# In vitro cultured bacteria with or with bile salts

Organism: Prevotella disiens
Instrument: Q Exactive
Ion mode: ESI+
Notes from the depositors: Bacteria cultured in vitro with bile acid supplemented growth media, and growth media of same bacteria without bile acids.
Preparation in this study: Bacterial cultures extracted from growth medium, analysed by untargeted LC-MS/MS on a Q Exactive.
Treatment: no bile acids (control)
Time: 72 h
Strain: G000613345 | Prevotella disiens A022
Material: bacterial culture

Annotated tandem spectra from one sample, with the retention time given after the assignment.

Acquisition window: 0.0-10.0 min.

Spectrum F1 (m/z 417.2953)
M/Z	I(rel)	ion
57.0704	4	C4H9+
60.0448	11	C2H6NO+
69.0701	4	C5H9+
90.9767	9
91.8899	6
106.0500	55	C3H8NO3+
116.0344	11	C4H6NO3+
121.1013	6	C9H13+
145.0610	100	C5H9N2O3+
146.0641	5
157.0164	4
219.2107	4	C16H27+ (loss of C5H14N2O6)
220.1895	4
266.2477	18	C17H32NO+ (loss of C4H9NO5)
275.7196	4
284.2581	24	C17H34NO2+ (loss of C4H7NO4)
312.2528	20	C18H34NO3+ (loss of C3H7NO3)
313.2549	4
320.3130	4
356.4166	4
381.2755	9	C21H37N2O4+ (loss of 2 H2O)
399.2852	15	C21H39N2O5+ (loss of H2O)
Assignment: Likely formula C21H40N2O6 ([M+H]+, ion C21H41N2O6+). It comes off at 5.1 min.
Candidates for C21H40N2O6 [M+H]+, with the chance of each: CCCCCCCCCCCCCC(O)CC(=O)NCC(=O)NC(CO)C(=O)O (in silico): 0.15 | CC(C)CCCCCCCCCCC(O)CC(=O)NCC(=O)NC(CO)C(=O)O (in silico): 0.06 | other: 0.79

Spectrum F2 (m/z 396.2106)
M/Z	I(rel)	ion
70.0431	7
70.0654	41	C4H8N+
79.9546	6
82.8756	6
84.0810	9	C5H10N+
86.0965	25	C5H12N+
91.8876	8
91.8901	10
110.0713	8	C5H8N3+
117.8949	7
120.0811	10	C8H10N+
130.1458	6
170.0426	35	C5H9NNaO4+
236.1051	10
265.1158	13	C11H18N2NaO4+ (loss of C6H13NO2)
272.1165	8
275.0240	8
283.1262	98	C11H20N2NaO5+ (loss of C6H11NO)
284.1296	9
305.3599	8
396.2105	100	C17H31N3NaO6+ precursor
Assignment: Likely formula C17H31N3O6 ([M+Na]+, ion C17H31N3NaO6+). This ion alone may not settle the call. It comes off at 3.0 min.

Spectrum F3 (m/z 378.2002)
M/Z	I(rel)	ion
72.0811	11	C4H10N+
84.0808	3	C5H10N+
86.0965	16	C5H12N+
88.0158	3	C4H3NNa+
116.0707	3	C5H10NO2+
120.0810	18	C8H10N+
128.1071	5	C7H14NO+
154.0840	22	C6H13NNaO2+
185.1649	5	C10H21N2O+ (loss of C7H8NNaO4)
219.1108	14	C10H16N2NaO2+ (loss of C7H13NO3)
219.1490	5	C13H19N2O+ (loss of C4H10NNaO4)
231.7386	3
247.1054	17	C11H16N2NaO3+ (loss of C6H13NO2)
265.1157	43	C11H18N2NaO4+ (loss of C6H11NO)
266.1201	5
273.1236	3	C15H17N2O3+ (loss of C2H12NNaO2)
276.8740	3
298.0171	4
346.0858	3
351.0444	3
378.2000	100	C17H29N3NaO5+ precursor
Assignment: Likely formula C17H29N3O5 ([M+Na]+, ion C17H29N3NaO5+). It comes off at 3.0 min.
Candidates for C17H29N3O5 [M+Na]+, with the chance of each: CC(C)CC(NC(=O)C(CC(C)C)NC(=O)C1CCC(=O)N1)C(=O)O (in silico): 0.05 | CCC(C)C(NC(=O)C1CCC(=O)N1)C(=O)NC(CC(C)C)C(=O)O (in silico): 0.04 | CCC(C)C(NC(=O)C(NC(=O)C1CCC(=O)N1)C(C)CC)C(=O)O (in silico): 0.03 | CCC(C)C(NC(=O)C(CC(C)C)NC(=O)C1CCC(=O)N1)C(=O)O (in silico): 0.03 | other: 0.85

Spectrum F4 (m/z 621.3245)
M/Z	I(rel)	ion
70.0654	20	C4H8N+
72.0810	7	C4H10N+
86.0965	100	C5H12N+
116.0709	5	C5H10NO2+
120.0810	82	C8H10N+
121.0843	7
129.1021	6	C6H13N2O+
143.1181	10	C7H15N2O+
173.0561	5	C6H9N2O4+
188.1436	12	C13H18N+
189.1242	9	C8H17N2O3+
199.1807	5	C11H23N2O+
217.0973	6	C12H13N2O2+
240.1344	8	C11H18N3O3+
241.1182	4	C11H17N2O4+
258.1450	6	C11H20N3O4+
263.1027	9	C13H15N2O4+
286.1399	11	C12H20N3O5+
320.1241	11	C15H18N3O5+
387.2034	6	C20H27N4O4+
399.2242	4	C18H31N4O6+
405.2123	9
Assignment: Likely formula C29H44N6O9 ([M+H]+, ion C29H45N6O9+). It comes off at 2.9 min.

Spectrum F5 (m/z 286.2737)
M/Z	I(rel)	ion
55.0547	3	C4H7+
56.0499	7	C3H6N+
57.0703	6	C4H9+
60.0448	14	C2H6NO+
67.0545	3	C5H7+
69.0702	5	C5H9+
71.0858	5	C5H11+
81.0700	7	C6H9+
83.0856	5	C6H11+
85.1012	3	C6H13+
86.0600	4	C4H8NO+
95.0855	9	C7H11+ (loss of C10H25NO2)
97.1012	3	C7H13+ (loss of C10H23NO2)
109.1013	4	C8H13+ (loss of C9H23NO2)
240.2684	10	C16H34N+ (loss of CH2O2)
241.2716	2
250.2528	4	C17H32N+ (loss of 2 H2O)
256.2633	41	C16H34NO+ (loss of CH2O)
257.2668	7
268.2633	29	C17H34NO+ (loss of H2O)
269.2668	6
286.2738	100	C17H36NO2+ precursor
Assignment: Composition C17H36NO2+; not identified further. Class: Organooxygen compounds. It comes off at 4.8 min.

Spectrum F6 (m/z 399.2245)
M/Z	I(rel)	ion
70.0655	15	C4H8N+
71.0858	7	C5H11+
72.0811	9	C4H10N+
86.0965	100	C5H12N+
111.0441	8	C6H7O2+
116.0708	12	C5H10NO2+
129.0548	4	C6H9O3+
129.0661	4
132.1022	79	C6H14NO2+
141.1024	11	C7H13N2O+
143.1183	15	C7H15N2O+
147.0652	4	C6H11O4+
169.0974	7	C8H13N2O2+
186.0504	6	C6H8N3O4+
189.1238	15	C8H17N2O3+
197.1290	16	C10H17N2O2+
211.1079	59	C10H15N2O3+ (loss of C8H16N2O3)
212.1115	8
268.1292	7	C12H18N3O4+ (loss of C6H13NO2)
285.1627	5
288.1343	6	C15H18N3O3+ (loss of C3H13NO3)
313.1635	4
Assignment: Composition C18H31N4O6+; not identified further. It comes off at 3.0 min.

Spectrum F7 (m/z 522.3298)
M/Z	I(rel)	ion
70.0654	100	C4H8N+
84.0445	9	C4H6NO+
84.0809	25	C5H10N+
86.0602	6	C4H8NO+
86.0965	64	C5H12N+
87.0997	7
110.0714	11	C5H8N3+
116.0708	36	C5H10NO2+
116.0742	7
120.0809	28	C8H10N+
129.1025	9	C6H13N2O+
136.0759	23	C8H10NO+
140.0452	9	C5H6N3O2+
143.1181	9	C7H15N2O+
169.1334	24	C9H17N2O+
188.1285	7	C9H18NO3+
197.1289	22	C10H17N2O2+
201.1238	13	C9H17N2O3+
213.1234	97	C10H17N2O3+
214.1267	10
326.2084	8	C16H28N3O4+ (loss of C10H16N2O2)
422.9370	7
Assignment: Likely formula C26H43N5O6 ([M+H]+, ion C26H44N5O6+). Class: Polypeptides. It comes off at 2.9 min.

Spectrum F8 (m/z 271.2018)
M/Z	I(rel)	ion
56.0500	4
70.0655	2	C4H8N+
84.0810	1	C5H10N+ (loss of C9H17NO3)
86.0965	27	C5H12N+ (loss of C9H15NO3)
91.8900	4
93.0699	5	C7H9+ (loss of C7H18N2O3)
102.0550	7
105.0699	1	C8H9+ (loss of C6H18N2O3)
107.0855	1	C8H11+ (loss of C6H16N2O3)
112.1122	31	C7H14N+ (loss of C7H13NO3)
113.1156	2
114.0551	1
130.1230	4
132.1021	2	C6H14NO2+ (loss of C8H13NO)
133.1013	7
140.0710	2
149.0961	1	C10H13O+ (loss of C4H14N2O2)
158.1176	100	C8H16NO2+ (loss of C6H11NO)
159.1209	10
181.0906	1
271.2016	10	C14H27N2O3+ precursor
Assignment: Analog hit: Leucylproline | CC(C)CC(N)C(=O)N1CCCC1C(=O)O | [M+H]+ | delta +42.0470 | +C3H6. So [M+H]+ of C14H26N2O3. The scaffold is a hypothesis. It comes off at 2.8 min.

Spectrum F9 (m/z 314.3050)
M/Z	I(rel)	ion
55.0547	2	C4H7+
56.0499	7	C3H6N+
57.0703	7	C4H9+
60.0448	14	C2H6NO+
67.0545	3	C5H7+
69.0701	5	C5H9+
71.0858	5	C5H11+
81.0700	6	C6H9+
83.0856	5	C6H11+
85.1012	3	C6H13+
86.0601	4	C4H8NO+
95.0855	7	C7H11+
97.1012	4	C7H13+
109.1013	4	C8H13+
268.2997	9	C18H38N+ (loss of CH2O2)
269.3030	2
278.2841	3	C19H36N+ (loss of 2 H2O)
284.2946	38	C18H38NO+ (loss of CH2O)
285.2979	8
296.2946	27	C19H38NO+ (loss of H2O)
297.2979	6
314.3051	100	C19H40NO2+ precursor
Assignment: Composition C19H40NO2+; not identified further. It comes off at 5.2 min.
Candidates for C19H39NO2 [M+H]+, with the chance of each: 2-amino-1-hydroxynonadecan-3-one, CCCCCCCCCCCCCCCCC(=O)C(N)CO: 0.10 | other: 0.90

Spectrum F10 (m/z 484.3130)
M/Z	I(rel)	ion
70.0654	14	C4H8N+
72.0811	7	C4H10N+
84.0445	7	C4H6NO+
84.0809	45	C5H10N+
86.0965	42	C5H12N+
101.1075	2
110.0716	2
116.0708	7	C5H10NO2+
120.0809	4	C8H10N+
129.0659	3
129.1025	100	C6H13N2O+
130.0500	3
130.1057	7
132.1022	3
136.0761	2
147.1132	2
148.0607	4	C5H10NO4+
197.1289	9	C10H17N2O2+
255.1087	2
260.1967	7	C12H26N3O3+
476.0646	2
484.3131	9	C23H42N5O6+ precursor
Assignment: Composition C23H42N5O6+; not identified further. It comes off at 2.8 min.

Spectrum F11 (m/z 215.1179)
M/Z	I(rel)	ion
53.0390	1
72.0811	1	C4H10N+ (loss of C9H5NO)
80.0496	3	C5H6N+ (loss of C8H9NO)
80.9480	4
90.9766	1
95.0855	1	C7H11+ (loss of C6H4N2O)
100.1121	1
121.0762	5	C7H9N2+ (loss of C6H6O)
122.0796	1
122.0839	1
139.0869	20	C7H11N2O+ (loss of C6H4)
140.0900	2
215.1178	100	C13H15N2O+ precursor
Assignment: Likely formula C13H14N2O ([M+H]+, ion C13H15N2O+). It comes off at 3.1 min.

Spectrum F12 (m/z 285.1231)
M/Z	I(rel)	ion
70.0654	25	C4H8N+
72.0812	5	C4H10N+
81.0336	12	C5H5O+
86.0966	4
98.0603	7	C5H8NO+ (loss of C11H9NO2)
116.0708	31	C5H10NO2+ (loss of C11H7NO)
120.0809	30	C8H10N+ (loss of C8H7NO3)
128.1074	7
129.1026	3
130.0654	100	C9H8N+ (loss of C7H9NO3)
131.0686	12
132.0814	2
142.0867	6	C7H12NO2+ (loss of C9H5NO)
180.0809	2
196.0764	3
200.0712	5	C12H10NO2+ (loss of C4H7NO)
208.0761	5	C14H10NO+ (loss of C2H7NO2)
217.1341	3
225.0216	2
245.1285	47
246.1322	3
268.0967	16	C16H14NO3+ (loss of NH3)
Assignment: Likely formula C16H16N2O3 ([M+H]+, ion C16H17N2O3+). It comes off at 2.8 min.
